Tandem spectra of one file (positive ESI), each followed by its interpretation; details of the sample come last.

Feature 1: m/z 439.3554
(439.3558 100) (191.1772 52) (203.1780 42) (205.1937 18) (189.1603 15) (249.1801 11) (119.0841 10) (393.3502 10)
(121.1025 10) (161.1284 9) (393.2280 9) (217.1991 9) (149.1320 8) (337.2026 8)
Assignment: Peaks explained: 203.1780 C15H23+, 191.1772 C14H23+. Composition C30H47O2+; not identified further. Likely class: Prenol lipids. (p = 1.00). RT = 9.5 min

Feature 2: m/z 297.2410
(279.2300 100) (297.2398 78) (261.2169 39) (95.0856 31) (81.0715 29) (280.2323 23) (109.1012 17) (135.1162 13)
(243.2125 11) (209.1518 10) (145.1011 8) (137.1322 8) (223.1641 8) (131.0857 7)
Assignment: Peaks explained: 279.2300 C18H31O2+, 109.1012 C8H13+, 95.0856 C7H11+. Composition C18H33O3+; not identified further. May be an in-source fragment. (p = 1.00). RT = 6.3 min

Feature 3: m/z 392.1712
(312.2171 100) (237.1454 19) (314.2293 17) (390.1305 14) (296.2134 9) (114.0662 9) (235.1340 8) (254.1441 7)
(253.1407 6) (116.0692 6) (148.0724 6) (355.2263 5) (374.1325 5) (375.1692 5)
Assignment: Unknown. RT = 2.3 min

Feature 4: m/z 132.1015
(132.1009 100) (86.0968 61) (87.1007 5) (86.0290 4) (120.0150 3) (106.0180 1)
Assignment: Likely formula C6H13NO2 ([M+H]+, ion C6H14NO2+). Likely class: Carboxylic acids and derivatives. (p = 0.93). RT = 8.7 min.
Structure candidates for C6H13NO2 [M+H]+, most likely first: Leucine, CC(C)CC(N)C(=O)O, p=0.36; other, p=0.64

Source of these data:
Sample origin: Mus musculus
Instrument: maXis
Preparation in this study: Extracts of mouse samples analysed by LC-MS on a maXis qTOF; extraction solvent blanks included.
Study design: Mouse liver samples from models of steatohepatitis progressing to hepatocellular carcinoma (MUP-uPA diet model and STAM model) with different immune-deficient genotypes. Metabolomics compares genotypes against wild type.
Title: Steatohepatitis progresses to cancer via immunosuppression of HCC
